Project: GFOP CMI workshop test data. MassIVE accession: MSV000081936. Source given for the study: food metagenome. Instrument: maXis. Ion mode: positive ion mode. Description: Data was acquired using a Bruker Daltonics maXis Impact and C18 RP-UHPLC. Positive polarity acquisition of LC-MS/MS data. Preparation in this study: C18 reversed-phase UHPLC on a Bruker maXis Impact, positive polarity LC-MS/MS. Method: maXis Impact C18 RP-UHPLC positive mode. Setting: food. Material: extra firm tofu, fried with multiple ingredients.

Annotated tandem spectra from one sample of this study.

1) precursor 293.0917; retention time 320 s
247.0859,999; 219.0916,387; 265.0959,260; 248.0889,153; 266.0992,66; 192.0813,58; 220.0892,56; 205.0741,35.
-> Ion C17H13N2O3+, likely [M+H]+ of C17H12N2O3; structure open. Estimated probability 0.99.
Peaks: 192.0813 = C14H10N+; 219.0916 = C15H11N2+ (C2H2O3 lost); 247.0859 = C16H11N2O+ (CH2O2 lost); 265.0959 = C16H13N2O2+ (CO lost)
Structure candidates for C17H12N2O3 [M+H]+, most likely first: Cc1ccc(-c2nc(C(=O)O)cc3c2[nH]c2ccccc23)o1 (in silico) (0.17); O=C(O)Cc1c2ccccc2n2c1[nH]c(=O)c1ccccc12 (0.06); other (0.77)

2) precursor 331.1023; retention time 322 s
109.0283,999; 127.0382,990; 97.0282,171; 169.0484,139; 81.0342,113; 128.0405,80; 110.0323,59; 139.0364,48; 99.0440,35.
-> Composition C14H19O9+; not identified further. Likely class: Carboxylic acids and derivatives. Estimated probability 1.00.
Peaks: 81.0342 = C5H5O+; 97.0282 = C5H5O2+; 109.0283 = C6H5O2+; 127.0382 = C6H7O3+; 169.0484 = C8H9O4+
Structure candidates for C14H20O10 [M+H-H2O]+, most likely first: CC(=O)OCC1OC(O)C(OC(C)=O)C(OC(C)=O)C1OC(C)=O (0.18); other (0.82)

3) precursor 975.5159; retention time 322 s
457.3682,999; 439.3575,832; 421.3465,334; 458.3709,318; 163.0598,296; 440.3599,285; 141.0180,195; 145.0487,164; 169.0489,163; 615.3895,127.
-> Ion C48H79O20+, likely [M+H]+ of C48H78O20; structure open. Estimated probability 0.96.
Peaks: 141.0180 = C6H5O4+; 145.0487 = C6H9O4+; 163.0598 = C6H11O5+; 169.0489 = C8H9O4+; 421.3465 = C30H45O+; 439.3575 = C30H47O2+; 457.3682 = C30H49O3+; 615.3895 = C36H55O8+

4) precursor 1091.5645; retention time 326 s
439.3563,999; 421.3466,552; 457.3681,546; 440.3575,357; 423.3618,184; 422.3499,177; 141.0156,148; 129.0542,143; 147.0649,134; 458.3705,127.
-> Ion C53H87O23+, likely [M+H]+ of C53H86O23; structure open. Estimated probability 0.98.
Peaks: 129.0542 = C6H9O3+; 147.0649 = C6H11O4+; 421.3466 = C30H45O+; 423.3618 = C30H47O+; 439.3563 = C30H47O2+; 457.3681 = C30H49O3+
Structure candidates for C53H86O23 [M+H]+, most likely first: Kudzusaponin SA3, CC1OC(OC2C(OC3C(OC4CCC5(C)C(CCC6(C)C5CC=C5C7CC(C)(C)C(O)C(OC8OCC(O)C(O)C8O)C7(C)CCC56C)C4(C)CO)OC(C(=O)O)C(O)C3O)OC(CO)C(O)C2O)C(O)C(O)C1O (0.16); other (0.84)

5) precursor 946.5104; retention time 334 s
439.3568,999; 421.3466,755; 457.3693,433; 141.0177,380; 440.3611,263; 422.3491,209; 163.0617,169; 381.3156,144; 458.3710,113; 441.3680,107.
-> Not annotated.

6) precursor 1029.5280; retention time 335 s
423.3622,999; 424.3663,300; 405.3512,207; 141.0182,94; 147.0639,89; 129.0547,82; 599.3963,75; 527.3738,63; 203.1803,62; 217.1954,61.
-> [M+H]+ of C51H80O21: Pisumsaponin I, CC1OC(OC2C(OC3C(OC4CCC5(C)C(CCC6(C)C5CC=C5C7CC(C)(C)CC(OC(=O)CC(=O)O)C7(C)CCC56C)C4(C)CO)OC(C(=O)O)C(O)C3O)OC(CO)C(O)C2O)C(O)C(O)C1O, or an isomer much like it. Likely class: Prenol lipids. Estimated probability 0.92.
Peaks: 129.0547 = C6H9O3+; 141.0182 = C6H5O4+; 147.0639 = C6H11O4+; 217.1954 = C16H25+; 405.3512 = C30H45+; 423.3622 = C30H47O+; 599.3963 = C29H59O12+
Structure candidates for C51H80O21 [M+H]+, most likely first: 3-(4'O-Malonyl)Rha(1-2)Gal(1-2)GluA-Soyasaponenol B( NMR), CC1OC(OC2C(OC3C(OC4CCC5(C)C(CCC6(C)C5CC=C5C7CC(C)(C)CC(O)C7(C)CCC56C)C4(C)CO)OC(C(=O)O)C(O)C3O)OC(CO)C(O)C2O)C(O)C(O)C1OC(=O)CC(=O)O (0.30); Pisumsaponin I, CC1OC(OC2C(OC3C(OC4CCC5(C)C(CCC6(C)C5CC=C5C7CC(C)(C)CC(OC(=O)CC(=O)O)C7(C)CCC56C)C4(C)CO)OC(C(=O)O)C(O)C3O)OC(CO)C(O)C2O)C(O)C(O)C1O (0.15); other (0.55)

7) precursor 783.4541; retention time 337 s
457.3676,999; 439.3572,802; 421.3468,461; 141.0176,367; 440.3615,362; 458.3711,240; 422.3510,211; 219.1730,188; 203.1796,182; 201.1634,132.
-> Ion C41H67O14+, likely [M+H]+ of C41H66O14; structure open. Estimated probability 0.96.
Peaks: 141.0176 = C6H5O4+; 201.1634 = C15H21+; 203.1796 = C15H23+; 219.1730 = C15H23O+; 421.3468 = C30H45O+; 439.3572 = C30H47O2+; 457.3676 = C30H49O3+

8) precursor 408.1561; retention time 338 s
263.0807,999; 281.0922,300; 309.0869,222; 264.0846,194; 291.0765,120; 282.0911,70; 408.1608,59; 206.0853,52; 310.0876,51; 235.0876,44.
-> Ion C22H22N3O5+, likely [M+H]+ of C22H21N3O5; structure open. Estimated probability 0.93.
Peaks: 263.0807 = C16H11N2O2+; 281.0922 = C16H13N2O3+; 282.0911 = C20H12NO+; 291.0765 = C17H11N2O3+; 309.0869 = C17H13N2O4+ (C5H9NO lost)
Structure candidates for C22H21N3O5 [M+H]+, most likely first: CC(C)C(NC(=O)c1cc2c([nH]c3ccccc32)c(-c2ccc(CO)o2)n1)C(=O)O (in silico) (0.23); other (0.77)

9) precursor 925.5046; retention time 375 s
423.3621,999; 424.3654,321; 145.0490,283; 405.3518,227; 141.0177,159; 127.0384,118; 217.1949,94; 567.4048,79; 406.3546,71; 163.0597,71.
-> Not annotated.

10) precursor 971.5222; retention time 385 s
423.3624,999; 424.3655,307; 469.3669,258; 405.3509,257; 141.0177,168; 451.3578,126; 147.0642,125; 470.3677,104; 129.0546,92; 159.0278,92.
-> Ion C49H79O19+, likely [M+H]+ of C49H78O19; structure open. Estimated probability 0.95.
Peaks: 129.0546 = C6H9O3+; 141.0177 = C6H5O4+; 147.0642 = C6H11O4+; 159.0278 = C6H7O5+; 405.3509 = C30H45+; 423.3624 = C30H47O+; 451.3578 = C31H47O2+; 469.3669 = C31H49O3+

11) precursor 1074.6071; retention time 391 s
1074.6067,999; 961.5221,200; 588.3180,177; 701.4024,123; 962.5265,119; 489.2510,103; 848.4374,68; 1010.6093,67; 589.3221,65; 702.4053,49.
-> Ion C56H84N9O10S+, likely [M+H]+ of C56H83N9O10S; structure open. Likely class: Carboxylic acids and derivatives. Estimated probability 0.98.
Structure candidates for C56H83N9O10S [M+H]+, most likely first: CCC(C)C1N=C(O)C(CC(C)C)N=C(O)C(CC[S+](C)[O-])N=C(O)C(C(C)CC)N=C(O)C(C(C)C)N=C(O)C(Cc2ccccc2)N=C(O)C(Cc2ccccc2)N=C(O)C2CCCN2C(=O)C2CCCN2C1=O (0.49); Cyclolinopeptide C, CCC(C)C1NC(=O)C(CC[S+](C)[O-])NC(=O)C(C(C)CC)NC(=O)C(C(C)C)NC(=O)C(Cc2ccccc2)NC(=O)C(Cc2ccccc2)NC(=O)C2CCCN2C(=O)C2CCCN2C(=O)C(C(C)CC)NC1=O (0.18); other (0.33)

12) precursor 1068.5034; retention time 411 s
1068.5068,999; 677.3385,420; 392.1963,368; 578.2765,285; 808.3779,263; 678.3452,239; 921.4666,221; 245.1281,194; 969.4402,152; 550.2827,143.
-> Unknown.

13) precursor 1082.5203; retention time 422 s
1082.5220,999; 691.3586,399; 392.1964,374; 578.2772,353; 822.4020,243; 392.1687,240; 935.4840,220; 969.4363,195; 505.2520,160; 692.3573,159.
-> Ion C56H76N9O9S2+, likely [M+H]+ of C56H75N9O9S2; structure open. Likely class: Carboxylic acids and derivatives. Estimated probability 0.92.
Structure candidates for C56H75N9O9S2 [M+H]+, most likely first: CCC(C)C1NC(=O)C(Cc2c[nH]c3ccccc23)NC(=O)C(Cc2ccccc2)NC(=O)C(Cc2ccccc2)NC(=O)C2CCCN2C(=O)C(CC[S+](C)[O-])NC(=O)C(C(C)CC)NC(=O)C(CCSC)NC1=O (in silico) (0.15); Cyclolinopeptide H, CCC(C)C1NC(=O)C(Cc2c[nH]c3ccccc23)NC(=O)C(Cc2ccccc2)NC(=O)C(Cc2ccccc2)NC(=O)C2CCCN2C(=O)C(CCSC)NC(=O)C(C(C)CC)NC(=O)C(CC[S+](C)[O-])NC1=O (0.06); other (0.79)

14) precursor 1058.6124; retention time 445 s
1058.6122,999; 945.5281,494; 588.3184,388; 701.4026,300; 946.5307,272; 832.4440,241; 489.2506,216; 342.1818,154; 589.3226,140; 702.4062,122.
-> Ion C56H84N9O9S+, likely [M+H]+ of C56H83N9O9S; structure open. Likely class: Carboxylic acids and derivatives. Estimated probability 0.91.
Peaks: 946.5307 = C52H76N5O9S+; 1058.6122 = C56H84N9O9S+ (precursor)
Structure candidates for C56H83N9O9S [M+H]+, most likely first: Cyclolinopeptide B, CCC(C)C1NC(=O)C(C(C)C)NC(=O)C(Cc2ccccc2)NC(=O)C(Cc2ccccc2)NC(=O)C2CCCN2C(=O)C2CCCN2C(=O)C(C(C)CC)NC(=O)C(CC(C)C)NC(=O)C(CCSC)NC1=O (0.47); CCC(C)C1NC(=O)C(CCSC)NC(=O)C(C(C)CC)NC(=O)C(C(C)C)NC(=O)C(Cc2ccccc2)NC(=O)C(Cc2ccccc2)NC(=O)C2CCCN2C(=O)C2CCCN2C(=O)C(C(C)CC)NC1=O (0.13); other (0.40)

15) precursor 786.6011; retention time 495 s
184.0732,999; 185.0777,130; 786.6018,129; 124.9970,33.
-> Composition C44H85NO8P+; not identified further. Likely class: Glycerophospholipids. Estimated probability 1.00.
Peaks: 184.0732 = C5H15NO4P+; 786.6018 = C44H85NO8P+ (precursor)

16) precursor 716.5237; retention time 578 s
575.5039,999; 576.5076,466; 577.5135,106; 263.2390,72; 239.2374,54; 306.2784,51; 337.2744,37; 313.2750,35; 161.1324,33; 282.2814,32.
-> phosphatidylethanolamine; PE 34:2; C39H74NO8P; [M+H]+.
Peaks: 239.2374 = C16H31O+; 306.2784 = C20H36NO+; 575.5039 = C37H67O4+

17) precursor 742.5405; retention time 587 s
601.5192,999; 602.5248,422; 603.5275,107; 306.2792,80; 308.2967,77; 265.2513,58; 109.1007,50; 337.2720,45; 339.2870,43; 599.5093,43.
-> Level 3: PE 36:3 | C41H76NO8P | [M+H]+. Only the total of carbons and double bonds is known.
Peaks: 109.1007 = C8H13+; 265.2513 = C18H33O+; 306.2792 = C20H36NO+; 337.2720 = C21H37O3+; 601.5192 = C39H69O4+

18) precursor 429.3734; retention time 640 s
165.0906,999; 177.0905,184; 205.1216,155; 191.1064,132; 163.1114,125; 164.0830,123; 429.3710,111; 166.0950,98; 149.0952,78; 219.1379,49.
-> Composition C29H49O2+; not identified further. Likely class: Prenol lipids. Estimated probability 0.99.
Peaks: 149.0952 = C10H13O+; 163.1114 = C11H15O+; 164.0830 = C10H12O2+•; 165.0906 = C10H13O2+; 177.0905 = C11H13O2+; 191.1064 = C12H15O2+; 205.1216 = C13H17O2+; 219.1379 = C14H19O2+; 429.3710 = C29H49O2+ (precursor)
Structure candidates, most likely first: Cc1c(C)c2c(c(C)c1O)C=CC(C)(CCCC(C)CCCC(C)CCCC(C)C)O2 as [M+H]+ (0.12); Tocopherylquinone, CC1=C(C)C(=O)C(CCC(C)(O)CCCC(C)CCCC(C)CCCC(C)C)=C(C)C1=O as [M+H-H2O]+ (0.09); Cc1c(C)c2c(c(C)c1O)CCC(C)(CCCC(C)CCCC(C)CCCC(C)(C)O)O2 as [M+H-H2O]+ (0.04); 13-hydroxy-alpha-tocopherol, Cc1c(C)c2c(c(C)c1O)CCC(C)(CCCC(C)CCCC(C)CCCC(C)CO)O2 as [M+H-H2O]+ (0.03); other (0.72)
